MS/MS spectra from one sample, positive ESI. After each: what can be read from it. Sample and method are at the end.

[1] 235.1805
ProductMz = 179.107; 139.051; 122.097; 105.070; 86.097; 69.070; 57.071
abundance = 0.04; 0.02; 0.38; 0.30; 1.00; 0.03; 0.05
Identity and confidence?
C14H23N2O+; most likely C14H22N2O as [M+H]+. No structure assigned. Confidence 0.99. Retention 2.3 min.
Assigned peaks: 57.071: C4H9+ loss of C10H14N2O; 86.097: C5H12N+ loss of C9H11NO; 105.070: C8H9+ loss of C6H14N2O; 122.097: C8H12N+ loss of C6H11NO

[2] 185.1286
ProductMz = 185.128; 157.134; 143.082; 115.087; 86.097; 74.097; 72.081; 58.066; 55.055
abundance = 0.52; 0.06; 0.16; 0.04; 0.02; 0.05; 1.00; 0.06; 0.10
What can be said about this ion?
C9H17N2O2+; most likely C9H16N2O2 as [M+H]+. No structure assigned. Confidence 0.99. Retention 2.3 min.
Assigned peaks: 55.055: C4H7+ loss of C5H10N2O2; 58.066: C3H8N+ loss of C6H9NO2; 72.081: C4H10N+ loss of C5H7NO2; 74.097: C4H12N+ loss of C5H5NO2; 143.082: C6H11N2O2+ loss of C3H6; 157.134: C8H17N2O+ loss of CO; 185.128: precursor
Structure candidates for C9H16N2O2 [M+H]+, most likely first: 5-propan-2-yl-3-propylimidazolidine-2,4-dione, CCCN1C(=O)NC(C(C)C)C1=O 14%; none of these 86%

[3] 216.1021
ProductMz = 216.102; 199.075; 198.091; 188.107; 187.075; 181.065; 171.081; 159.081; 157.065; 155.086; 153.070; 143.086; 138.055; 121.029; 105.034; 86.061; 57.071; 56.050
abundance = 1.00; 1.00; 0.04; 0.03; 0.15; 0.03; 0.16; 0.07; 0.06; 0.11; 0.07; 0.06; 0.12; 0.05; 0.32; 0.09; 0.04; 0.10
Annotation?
C13H14NO2+; most likely C13H13NO2 as [M+H]+. No structure assigned. Confidence 0.81. Retention 2.3 min.
Assigned peaks: 56.050: C3H6N+ loss of C10H8O2; 86.061: C4H8NO+ loss of C9H6O; 105.034: C7H5O+ loss of C6H9NO; 121.029: C7H5O2+ loss of C6H9N; 138.055: C7H8NO2+ loss of C6H6; 143.086: C11H11+ loss of C2H3NO2; 153.070: C12H9+ loss of CH5NO2; 155.086: C12H11+ loss of CH3NO2; 157.065: C11H9O+ loss of C2H5NO; 159.081: C11H11O+ loss of C2H3NO; 171.081: C12H11O+ loss of CH3NO; 187.075: C12H11O2+ loss of CH3N; 198.091: C13H12NO+ loss of H2O; 199.075: C13H11O2+ loss of NH3; 216.102: precursor

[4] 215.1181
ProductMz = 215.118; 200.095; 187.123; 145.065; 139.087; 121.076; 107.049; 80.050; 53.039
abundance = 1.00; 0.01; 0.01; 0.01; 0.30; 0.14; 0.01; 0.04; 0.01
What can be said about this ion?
Composition C13H15N2O+; not identified further. May be an in-source fragment. Confidence 1.00. Retention 2.3 min.
Assigned peaks: 80.050: C5H6N+ loss of C8H9NO; 121.076: C7H9N2+ loss of C6H6O; 139.087: C7H11N2O+ loss of C6H4; 215.118: precursor

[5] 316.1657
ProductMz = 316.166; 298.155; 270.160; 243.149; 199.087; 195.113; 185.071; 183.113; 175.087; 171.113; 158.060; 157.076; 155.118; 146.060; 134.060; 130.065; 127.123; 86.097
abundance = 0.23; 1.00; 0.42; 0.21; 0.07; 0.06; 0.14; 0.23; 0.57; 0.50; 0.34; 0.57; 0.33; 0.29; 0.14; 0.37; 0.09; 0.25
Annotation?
Level 2: C17H21N3O3 | [M+H]+ | CC(C)CC1NC(=O)C2CC3(O)c4ccccc4NC3N2C1=O No standard was run, so an isomer is possible. Retention 2.3 min.
Assigned peaks: 86.097: C5H12N+; 127.123: C7H15N2+ loss of C10H7NO3; 130.065: C9H8N+ loss of C8H14N2O3; 134.060: C8H8NO+ loss of C9H14N2O2; 146.060: C9H8NO+ loss of C8H14N2O2; 155.118: C8H15N2O+ loss of C9H7NO2; 157.076: C10H9N2+ loss of C7H13NO3; 158.060: C10H8NO+ loss of C7H14N2O2; 171.113: C8H15N2O2+ loss of C9H7NO; 175.087: C10H11N2O+ loss of C7H11NO2; 183.113: C9H15N2O2+ loss of C8H7NO; 185.071: C11H9N2O+ loss of C6H13NO2; 195.113: C10H15N2O2+ loss of C7H7NO; 243.149: C15H19N2O+ loss of C2H3NO2; 270.160: C16H20N3O+ loss of CH2O2; 298.155: C17H20N3O2+ loss of H2O; 316.166: precursor

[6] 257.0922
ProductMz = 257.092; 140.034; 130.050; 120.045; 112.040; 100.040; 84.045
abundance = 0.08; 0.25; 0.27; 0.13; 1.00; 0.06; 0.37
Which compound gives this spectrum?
Composition C14H13N2O3+; not identified further. Confidence 1.00. Retention 2.3 min.
Assigned peaks: 84.045: C4H6NO+ loss of C10H7NO2; 100.040: C4H6NO2+ loss of C10H7NO; 112.040: C5H6NO2+ loss of C9H7NO; 120.045: C7H6NO+ loss of C7H7NO2; 130.050: C5H8NO3+ loss of C9H5N; 140.034: C6H6NO3+ loss of C8H7N; 257.092: precursor

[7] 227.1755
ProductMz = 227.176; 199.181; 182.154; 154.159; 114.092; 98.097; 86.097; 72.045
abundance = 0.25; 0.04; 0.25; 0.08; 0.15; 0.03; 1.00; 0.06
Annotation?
Composition C12H23N2O2+; not identified further. Confidence 1.00. Retention 2.3 min.
Assigned peaks: 72.045: C3H6NO+ loss of C9H17NO; 86.097: C5H12N+ loss of C7H11NO2; 114.092: C6H12NO+ loss of C6H11NO; 154.159: C10H20N+ loss of C2H3NO2; 182.154: C11H20NO+ loss of CH3NO; 199.181: C11H23N2O+ loss of CO; 227.176: precursor

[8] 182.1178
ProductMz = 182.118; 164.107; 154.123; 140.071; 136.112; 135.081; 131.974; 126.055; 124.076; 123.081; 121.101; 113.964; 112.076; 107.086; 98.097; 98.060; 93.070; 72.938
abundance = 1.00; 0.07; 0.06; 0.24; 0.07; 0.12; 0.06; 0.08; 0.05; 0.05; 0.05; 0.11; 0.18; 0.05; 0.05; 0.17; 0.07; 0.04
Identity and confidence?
Composition C10H16NO2+; not identified further. Confidence 0.99. Retention 2.4 min.
Assigned peaks: 93.070: C7H9+ loss of C3H7NO2; 98.060: C5H8NO+ loss of C5H8O; 98.097: C6H12N+ loss of C4H4O2; 107.086: C8H11+ loss of C2H5NO2; 112.076: C6H10NO+ loss of C4H6O; 121.101: C9H13+ loss of CH3NO2; 123.081: C8H11O+ loss of C2H5NO; 124.076: C7H10NO+ loss of C3H6O; 126.055: C6H8NO2+ loss of C4H8; 135.081: C9H11O+ loss of CH5NO; 136.112: C9H14N+ loss of CH2O2; 140.071: C7H10NO2+ loss of C3H6; 154.123: C9H16NO+ loss of CO; 164.107: C10H14NO+ loss of H2O; 182.118: precursor

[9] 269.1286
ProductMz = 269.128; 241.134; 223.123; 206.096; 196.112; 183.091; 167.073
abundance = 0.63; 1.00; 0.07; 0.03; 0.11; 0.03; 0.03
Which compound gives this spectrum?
C16H17N2O2+; most likely C16H16N2O2 as [M+H]+. No structure assigned. Confidence 0.96. Retention 2.4 min.
Assigned peaks: 196.112: C14H14N+ loss of C2H3NO2; 223.123: C15H15N2+ loss of CH2O2; 241.134: C15H17N2O+ loss of CO; 269.128: precursor
Structure candidates for C16H16N2O2 [M+H]+, most likely first: 1-butyl-9H-pyrido[3,4-b]indole-3-carboxylic acid, CCCCc1nc(C(=O)O)cc2c1[nH]c1ccccc12 35%; CC(C)Cc1nc(C(=O)O)cc2c1[nH]c1ccccc12 (in silico) 12%; none of these 53%

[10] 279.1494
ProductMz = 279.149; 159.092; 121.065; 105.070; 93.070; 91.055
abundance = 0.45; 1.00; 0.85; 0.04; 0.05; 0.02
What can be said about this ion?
C18H19N2O+; most likely C18H18N2O as [M+H]+. No structure assigned. Likely class: Quinolines and derivatives. Confidence 0.76. Retention 2.4 min.
Assigned peaks: 93.070: C7H9+ loss of C11H10N2O; 105.070: C8H9+ loss of C10H10N2O; 121.065: C8H9O+ loss of C10H10N2; 159.092: C10H11N2+ loss of C8H8O; 279.149: precursor
Structure candidates for C18H18N2O [M+H]+, most likely first: 4-[2-(quinolin-2-ylmethylamino)ethyl]phenol, Oc1ccc(CCNCc2ccc3ccccc3n2)cc1 28%; 4-[2-[(2-methylquinolin-4-yl)amino]ethyl]phenol, Cc1cc(NCCc2ccc(O)cc2)c2ccccc2n1 21%; none of these 51%

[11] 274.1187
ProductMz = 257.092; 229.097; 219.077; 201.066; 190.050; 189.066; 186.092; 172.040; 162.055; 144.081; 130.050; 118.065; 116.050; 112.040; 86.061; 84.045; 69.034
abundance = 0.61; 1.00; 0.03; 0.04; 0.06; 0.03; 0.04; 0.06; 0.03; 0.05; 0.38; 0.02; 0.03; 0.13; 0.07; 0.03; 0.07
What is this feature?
Composition C14H16N3O3+; not identified further. Confidence 0.99. Retention 2.4 min.
Assigned peaks: 69.034: C4H5O+; 86.061: C4H8NO+ loss of C10H8N2O2; 112.040: C5H6NO2+ loss of C9H10N2O; 130.050: C5H8NO3+ loss of C9H8N2; 144.081: C10H10N+ loss of C4H6N2O3; 172.040: C10H6NO2+ loss of C4H10N2O; 190.050: C10H8NO3+ loss of C4H8N2; 229.097: C13H13N2O2+ loss of CH3NO; 257.092: C14H13N2O3+ loss of NH3

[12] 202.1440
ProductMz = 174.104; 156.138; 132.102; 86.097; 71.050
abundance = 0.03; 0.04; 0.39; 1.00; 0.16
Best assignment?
C10H20NO3+; most likely C10H19NO3 as [M+H]+. No structure assigned. Confidence 1.00. Retention 2.4 min.
Assigned peaks: 71.050: C4H7O+ loss of C6H13NO2; 86.097: C5H12N+ loss of C5H8O3; 132.102: C6H14NO2+ loss of C4H6O

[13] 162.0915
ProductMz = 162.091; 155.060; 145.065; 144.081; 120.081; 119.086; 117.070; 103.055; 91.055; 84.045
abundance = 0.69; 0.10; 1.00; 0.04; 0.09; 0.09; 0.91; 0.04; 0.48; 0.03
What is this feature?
Composition C10H12NO+; not identified further. Confidence 0.99. Retention 2.4 min.
Assigned peaks: 91.055: C7H7+ loss of C3H5NO; 103.055: C8H7+ loss of C2H5NO; 117.070: C9H9+ loss of CH3NO; 119.086: C9H11+ loss of HNCO; 120.081: C8H10N+ loss of C2H2O; 145.065: C10H9O+ loss of NH3; 162.091: precursor

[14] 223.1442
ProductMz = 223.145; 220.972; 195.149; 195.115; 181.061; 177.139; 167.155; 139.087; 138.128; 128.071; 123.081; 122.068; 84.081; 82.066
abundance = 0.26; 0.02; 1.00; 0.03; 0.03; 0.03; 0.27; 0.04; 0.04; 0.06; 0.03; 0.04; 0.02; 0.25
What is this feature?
Composition C12H19N2O2+; not identified further. Confidence 1.00. Retention 2.4 min.
Assigned peaks: 82.066: C5H8N+ loss of C7H11NO2; 128.071: C6H10NO2+ loss of C6H9N; 138.128: C9H16N+ loss of C3H3NO2; 167.155: C10H19N2+ loss of C2O2; 195.149: C11H19N2O+ loss of CO; 223.145: precursor

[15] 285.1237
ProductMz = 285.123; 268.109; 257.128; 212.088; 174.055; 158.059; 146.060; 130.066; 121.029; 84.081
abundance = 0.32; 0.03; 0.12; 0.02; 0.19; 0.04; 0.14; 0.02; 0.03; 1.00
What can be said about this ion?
C16H17N2O3+; most likely C16H16N2O3 as [M+H]+. No structure assigned. Confidence 0.86. Retention 2.4 min.
Assigned peaks: 84.081: C5H10N+; 146.060: C9H8NO+ loss of C7H9NO2; 174.055: C10H8NO2+ loss of C6H9NO; 257.128: C15H17N2O2+ loss of CO; 285.123: precursor

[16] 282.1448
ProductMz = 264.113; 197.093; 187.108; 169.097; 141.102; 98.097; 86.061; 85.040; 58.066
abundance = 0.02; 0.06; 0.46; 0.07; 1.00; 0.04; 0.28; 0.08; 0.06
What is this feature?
C13H20N3O4+; most likely C13H19N3O4 as [M+H]+. No structure assigned. Confidence 0.89. Retention 2.5 min.
Assigned peaks: 58.066: C3H8N+; 85.040: C3H5N2O+ loss of C10H15NO3; 86.061: C4H8NO+ loss of C9H12N2O3; 141.102: C7H13N2O+ loss of C6H7NO3; 169.097: C8H13N2O2+ loss of C5H7NO2; 187.108: C8H15N2O3+ loss of C5H5NO; 197.093: C9H13N2O3+ loss of C4H7NO
Structure candidates for C13H19N3O4 [M+H]+, most likely first: CC(C)CC1NC(=O)N(CC(=O)N2CCCC2=O)C1=O (in silico) 16%; none of these 84%

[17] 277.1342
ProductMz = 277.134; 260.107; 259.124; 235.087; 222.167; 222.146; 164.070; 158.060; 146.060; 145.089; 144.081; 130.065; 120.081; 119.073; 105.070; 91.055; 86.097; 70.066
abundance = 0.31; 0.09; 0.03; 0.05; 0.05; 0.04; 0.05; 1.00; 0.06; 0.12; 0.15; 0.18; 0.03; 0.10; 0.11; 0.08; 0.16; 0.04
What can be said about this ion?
Composition C18H17N2O+; not identified further. Confidence 1.00. Retention 2.5 min.
Assigned peaks: 70.066: C4H8N+; 91.055: C7H7+ loss of C11H10N2O; 105.070: C8H9+ loss of C10H8N2O; 119.073: C8H9N+•; 130.065: C9H8N+ loss of C9H9NO; 144.081: C10H10N+ loss of C8H7NO; 145.089: C10H11N+•; 146.060: C9H8NO+ loss of C9H9N; 158.060: C10H8NO+ loss of C8H9N; 235.087: C15H11N2O+ loss of C3H6; 260.107: C18H14NO+ loss of NH3; 277.134: precursor

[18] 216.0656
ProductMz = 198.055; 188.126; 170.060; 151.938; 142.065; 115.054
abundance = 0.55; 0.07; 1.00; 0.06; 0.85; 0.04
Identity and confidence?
C12H10NO3+; most likely C12H9NO3 as [M+H]+. No structure assigned. Confidence 0.96. Retention 2.5 min.
Assigned peaks: 115.054: C9H7+ loss of C3H3NO3; 142.065: C10H8N+ loss of C2H2O3; 170.060: C11H8NO+ loss of CH2O2; 198.055: C12H8NO2+ loss of H2O

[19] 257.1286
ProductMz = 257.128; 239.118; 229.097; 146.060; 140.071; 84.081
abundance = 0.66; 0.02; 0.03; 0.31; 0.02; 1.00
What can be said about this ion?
Composition C15H17N2O2+; not identified further. Confidence 0.99. Retention 2.5 min.
Assigned peaks: 84.081: C5H10N+ loss of C10H7NO2; 146.060: C9H8NO+ loss of C6H9NO; 257.128: precursor

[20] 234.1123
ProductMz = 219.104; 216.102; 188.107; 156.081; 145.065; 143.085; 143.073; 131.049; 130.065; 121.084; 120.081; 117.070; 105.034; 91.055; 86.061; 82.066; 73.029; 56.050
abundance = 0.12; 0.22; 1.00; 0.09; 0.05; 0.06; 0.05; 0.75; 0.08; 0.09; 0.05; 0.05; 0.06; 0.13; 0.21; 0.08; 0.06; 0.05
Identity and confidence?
C13H16NO3+; most likely C13H15NO3 as [M+H]+. No structure assigned. Confidence 0.86. Retention 2.5 min.
Assigned peaks: 56.050: C3H6N+ loss of C10H10O3; 73.029: C3H5O2+ loss of C10H11NO; 82.066: C5H8N+ loss of C8H8O3; 86.061: C4H8NO+ loss of C9H8O2; 91.055: C7H7+ loss of C6H9NO3; 105.034: C7H5O+ loss of C6H11NO2; 117.070: C9H9+ loss of C4H7NO3; 120.081: C8H10N+ loss of C5H6O3; 130.065: C9H8N+ loss of C4H8O3; 131.049: C9H7O+ loss of C4H9NO2; 143.085: C11H11+ loss of C2H5NO3; 145.065: C10H9O+ loss of C3H7NO2; 156.081: C11H10N+ loss of C2H6O3; 188.107: C12H14NO+ loss of CH2O2; 216.102: C13H14NO2+ loss of H2O

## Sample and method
Organism: Bacillus subtilis
Sample metadata: treatment: untreated control
Dataset: ChemProp2-Xenobiotic Metabolism
